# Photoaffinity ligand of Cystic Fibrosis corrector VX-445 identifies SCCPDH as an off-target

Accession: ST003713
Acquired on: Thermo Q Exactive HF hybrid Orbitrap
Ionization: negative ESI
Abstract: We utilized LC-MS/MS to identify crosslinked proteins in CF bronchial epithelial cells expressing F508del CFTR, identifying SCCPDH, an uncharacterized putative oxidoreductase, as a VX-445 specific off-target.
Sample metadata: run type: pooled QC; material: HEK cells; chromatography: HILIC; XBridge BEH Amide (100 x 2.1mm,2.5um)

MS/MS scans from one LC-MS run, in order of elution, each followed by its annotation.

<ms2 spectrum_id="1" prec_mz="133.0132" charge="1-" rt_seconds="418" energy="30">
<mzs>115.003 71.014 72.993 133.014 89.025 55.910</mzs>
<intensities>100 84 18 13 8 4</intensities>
<ann>"C4H3O4- (H2O lost)" "C3H3O2- (CH2O3 lost)" "C2HO3- (C2H4O2 lost)" "C4H5O5- precursor" "C3H5O3- (CO2 lost)" ""</ann>
</ms2>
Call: The ion is C4H5O5-.

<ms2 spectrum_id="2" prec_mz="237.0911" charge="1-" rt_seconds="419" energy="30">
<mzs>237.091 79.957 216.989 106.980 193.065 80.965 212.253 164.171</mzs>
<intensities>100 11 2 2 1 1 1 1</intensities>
<ann>"C8H17N2O4S- precursor" "" "" "C2H3O3S-" "C6H13N2O3S- (C2H4O lost)" "HO3S-" "" ""</ann>
</ms2>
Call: Best structure, with high confidence: 4-(2-Hydroxyethyl)-1-piperazineethanesulfonic acid, O=S(=O)(O)CCN1CCN(CCO)CC1 (C8H18N2O4S, [M-H]-).
Possible structures for C8H18N2O4S [M-H]- (probability): 4-(2-Hydroxyethyl)-1-piperazineethanesulfonic acid, O=S(=O)(O)CCN1CCN(CCO)CC1 92%; something else 8%

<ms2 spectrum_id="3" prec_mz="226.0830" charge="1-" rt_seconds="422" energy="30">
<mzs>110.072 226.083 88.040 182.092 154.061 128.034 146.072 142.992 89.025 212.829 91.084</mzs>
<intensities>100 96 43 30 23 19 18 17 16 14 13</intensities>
<ann>"C5H8N3-" "C9H12N3O4- precursor" "C3H6NO2-" "C8H12N3O2- (CO2 lost)" "C6H8N3O2- (C3H4O2 lost)" "C5H6NO3- (C4H6N2O lost)" "C8H8N3- (CH4O4 lost)" "" "C3H5O3-" "" ""</ann>
</ms2>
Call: C9H12N3O4-; most likely C9H13N3O4 as [M-H]-. No structure assigned.
Possible structures for C9H13N3O4 [M-H]- (probability): CC(O)C(=O)NC(Cc1cnc[nH]1)C(=O)O (in silico) 20%; COCC(=O)NC(Cc1cnc[nH]1)C(=O)O 7%; something else 73%

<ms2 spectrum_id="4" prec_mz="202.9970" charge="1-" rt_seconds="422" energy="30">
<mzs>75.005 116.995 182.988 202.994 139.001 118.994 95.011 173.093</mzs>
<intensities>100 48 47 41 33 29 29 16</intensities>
<ann>"C3HF2-" "C5F3- (H3FO4 lost)" "" "" "C4H2F3O2- (CHFO2 lost)" "C4HF2O2- (CH2F2O2 lost)" "C3H2F3-" ""</ann>
</ms2>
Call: The ion is C5H3F4O4-.

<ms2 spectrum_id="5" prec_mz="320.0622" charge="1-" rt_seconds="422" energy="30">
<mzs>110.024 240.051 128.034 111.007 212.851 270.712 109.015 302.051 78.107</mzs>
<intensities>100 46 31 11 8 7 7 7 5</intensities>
<ann>"C5H4NO2-" "C10H10NO6- (CH4O4 lost)" "C5H6NO3-" "C5H3O3-" "" "" "C2H5O5-" "C11H12NO9- (H2O lost)" ""</ann>
</ms2>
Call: C11H14NO10-; most likely C11H15NO10 as [M-H]-. No structure assigned.
Possible structures for C11H15NO10 [M-H]- (probability): O=C(O)CCC(NC(=O)CC(O)(CC(=O)O)C(=O)O)C(=O)O 47%; O=C(O)CCC(NC(=O)C(O)(CC(=O)O)CC(=O)O)C(=O)O 30%; something else 23%

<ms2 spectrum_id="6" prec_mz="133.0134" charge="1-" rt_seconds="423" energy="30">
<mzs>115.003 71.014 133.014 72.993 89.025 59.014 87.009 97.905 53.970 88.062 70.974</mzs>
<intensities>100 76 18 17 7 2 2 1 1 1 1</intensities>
<ann>"C4H3O4- (H2O lost)" "C3H3O2- (CH2O3 lost)" "C4H5O5- precursor" "C2HO3- (C2H4O2 lost)" "C3H5O3- (CO2 lost)" "" "" "" "" "" ""</ann>
</ms2>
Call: The ion is C4H5O5-.

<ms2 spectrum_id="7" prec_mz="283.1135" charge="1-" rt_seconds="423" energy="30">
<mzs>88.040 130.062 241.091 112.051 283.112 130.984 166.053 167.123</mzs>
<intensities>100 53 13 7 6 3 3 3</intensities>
<ann>"C3H6NO2-" "C4H8N3O2-" "C7H14N4NaO4- (CH2N2 lost)" "C4H6N3O-" "C8H16N6NaO4- precursor" "" "" ""</ann>
</ms2>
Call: The ion is C8H16N6NaO4-. Another ion of the same compound would help confirm this.

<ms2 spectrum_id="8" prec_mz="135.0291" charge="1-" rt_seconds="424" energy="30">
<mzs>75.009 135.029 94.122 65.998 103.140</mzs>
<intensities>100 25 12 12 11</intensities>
<ann>"C2H3O3- (C2H4O2 lost)" "C4H7O5- precursor" "" "" ""</ann>
</ms2>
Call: The ion is C4H7O5-.

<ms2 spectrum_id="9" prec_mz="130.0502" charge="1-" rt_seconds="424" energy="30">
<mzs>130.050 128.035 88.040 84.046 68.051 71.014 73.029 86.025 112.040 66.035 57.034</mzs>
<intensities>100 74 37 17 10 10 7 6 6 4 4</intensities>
<ann>"C5H8NO3- precursor" "" "" "C4H6NO- (CH2O2 lost)" "C4H6N- (CH2O3 lost)" "C3H3O2- (C2H5NO lost)" "C3H5O2- (C2H3NO lost)" "C3H4NO2- (C2H4O lost)" "C5H6NO2- (H2O lost)" "C4H4N- (CH2O2 + H2O lost)" "C3H5O- (C2H3NO2 lost)"</ann>
</ms2>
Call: Neutral formula C5H9NO3 ([M-H]-); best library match 4-hydroxyproline, SMILES O=C(O)C1CC(O)CN1.

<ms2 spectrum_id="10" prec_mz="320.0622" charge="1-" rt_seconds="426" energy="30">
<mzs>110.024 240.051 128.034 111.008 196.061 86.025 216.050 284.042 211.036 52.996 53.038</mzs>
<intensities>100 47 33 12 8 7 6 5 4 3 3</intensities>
<ann>"C5H4NO2-" "C10H10NO6- (CH4O4 lost)" "C5H6NO3-" "C5H3O3-" "C9H10NO4-" "C3H4NO2-" "C8H10NO6-" "C11H10NO8- (2 H2O lost)" "" "" ""</ann>
</ms2>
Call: C11H14NO10-; most likely C11H15NO10 as [M-H]-. No structure assigned.
Possible structures for C11H15NO10 [M-H]- (probability): O=C(O)CCC(NC(=O)CC(O)(CC(=O)O)C(=O)O)C(=O)O 47%; O=C(O)CCC(NC(=O)C(O)(CC(=O)O)CC(=O)O)C(=O)O 30%; something else 23%

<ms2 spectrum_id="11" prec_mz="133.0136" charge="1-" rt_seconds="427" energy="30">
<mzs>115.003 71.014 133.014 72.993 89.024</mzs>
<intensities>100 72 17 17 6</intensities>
<ann>"C4H3O4- (H2O lost)" "C3H3O2- (CH2O3 lost)" "C4H5O5- precursor" "C2HO3- (C2H4O2 lost)" "C3H5O3- (CO2 lost)"</ann>
</ms2>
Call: The ion is C4H5O5-. Class: Hydroxy acids and derivatives.

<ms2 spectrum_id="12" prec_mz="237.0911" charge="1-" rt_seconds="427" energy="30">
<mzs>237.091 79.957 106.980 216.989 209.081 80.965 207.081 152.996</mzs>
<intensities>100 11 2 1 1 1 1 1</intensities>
<ann>"C8H17N2O4S- precursor" "" "C2H3O3S-" "" "" "HO3S-" "C7H15N2O3S- (CH2O lost)" "C2H5N2O4S- (C6H12 lost)"</ann>
</ms2>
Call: Best structure, with high confidence: 4-(2-Hydroxyethyl)-1-piperazineethanesulfonic acid, O=S(=O)(O)CCN1CCN(CCO)CC1 (C8H18N2O4S, [M-H]-).
Possible structures for C8H18N2O4S [M-H]- (probability): 4-(2-Hydroxyethyl)-1-piperazineethanesulfonic acid, O=S(=O)(O)CCN1CCN(CCO)CC1 91%; something else 9%

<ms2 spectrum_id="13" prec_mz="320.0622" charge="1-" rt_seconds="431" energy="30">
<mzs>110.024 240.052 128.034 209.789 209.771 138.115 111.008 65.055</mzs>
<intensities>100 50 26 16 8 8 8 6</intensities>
<ann>"C5H4NO2-" "C10H10NO6- (CH4O4 lost)" "C5H6NO3-" "" "" "" "C5H3O3-" ""</ann>
</ms2>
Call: C11H14NO10-; most likely C11H15NO10 as [M-H]-. No structure assigned. Class: Carboxylic acids and derivatives.
Possible structures for C11H15NO10 [M-H]- (probability): O=C(O)CCC(NC(=O)CC(O)(CC(=O)O)C(=O)O)C(=O)O 47%; O=C(O)CCC(NC(=O)C(O)(CC(=O)O)CC(=O)O)C(=O)O 30%; something else 23%

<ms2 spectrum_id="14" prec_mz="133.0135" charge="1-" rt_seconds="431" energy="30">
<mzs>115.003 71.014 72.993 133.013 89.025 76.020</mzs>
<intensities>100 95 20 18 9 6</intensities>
<ann>"C4H3O4- (H2O lost)" "C3H3O2- (CH2O3 lost)" "C2HO3- (C2H4O2 lost)" "C4H5O5- precursor" "C3H5O3- (CO2 lost)" ""</ann>
</ms2>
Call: The ion is C4H5O5-.

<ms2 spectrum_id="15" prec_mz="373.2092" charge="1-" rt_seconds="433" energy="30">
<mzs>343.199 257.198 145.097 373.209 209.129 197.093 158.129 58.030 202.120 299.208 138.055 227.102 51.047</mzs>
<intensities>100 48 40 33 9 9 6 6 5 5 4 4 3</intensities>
<ann>"C15H27N4O5- (CH2O lost)" "C12H25N4O2-" "C6H13N2O2-" "C16H29N4O6- precursor" "C11H17N2O2-" "C9H13N2O3-" "C7H16N3O-" "C2H4NO-" "C8H16N3O3-" "C14H27N4O3- (C2H2O3 lost)" "" "" ""</ann>
</ms2>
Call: C16H29N4O6-; most likely C16H30N4O6 as [M-H]-. No structure assigned.
Possible structures for C16H30N4O6 [M-H]- (probability): CC(=O)NC(C(=O)NC(CO)C(=O)NC(CCCCN)C(=O)O)C(C)C (in silico) 17%; something else 83%

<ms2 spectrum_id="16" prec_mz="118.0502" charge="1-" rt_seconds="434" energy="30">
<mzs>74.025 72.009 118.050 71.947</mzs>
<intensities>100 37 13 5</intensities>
<ann>"C2H4NO2- (C2H4O lost)" "C2H2NO2- (C2H6O lost)" "C4H8NO3- precursor" ""</ann>
</ms2>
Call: C4H8NO3-; most likely C4H9NO3 as [M-H]-. No structure assigned. Class: Carboxylic acids and derivatives.
Possible structures for C4H9NO3 [M-H]- (probability): threonine, CC(O)C(N)C(=O)O 11%; 2,3-dihydroxybutanamide, CC(O)C(O)C(N)=O 8%; O-methylserine, COCC(N)C(=O)O 4%; something else 77%

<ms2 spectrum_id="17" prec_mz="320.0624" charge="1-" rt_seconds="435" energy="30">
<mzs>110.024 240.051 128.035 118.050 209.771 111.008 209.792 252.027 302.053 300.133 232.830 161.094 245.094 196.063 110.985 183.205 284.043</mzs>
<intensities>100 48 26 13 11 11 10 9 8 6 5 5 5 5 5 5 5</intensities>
<ann>"C5H4NO2-" "C10H10NO6- (CH4O4 lost)" "C5H6NO3-" "C4H8NO3-" "" "C5H3O3-" "" "" "C11H12NO9- (H2O lost)" "" "" "" "" "C9H10NO4-" "" "" ""</ann>
</ms2>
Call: C11H14NO10-; most likely C11H15NO10 as [M-H]-. No structure assigned.
Possible structures for C11H15NO10 [M-H]- (probability): O=C(O)CCC(NC(=O)CC(O)(CC(=O)O)C(=O)O)C(=O)O 47%; O=C(O)CCC(NC(=O)C(O)(CC(=O)O)CC(=O)O)C(=O)O 30%; something else 23%

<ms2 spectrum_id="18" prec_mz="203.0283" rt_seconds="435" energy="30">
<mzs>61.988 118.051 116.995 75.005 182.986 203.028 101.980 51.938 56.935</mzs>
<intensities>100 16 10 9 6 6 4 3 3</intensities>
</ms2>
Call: Not annotated.
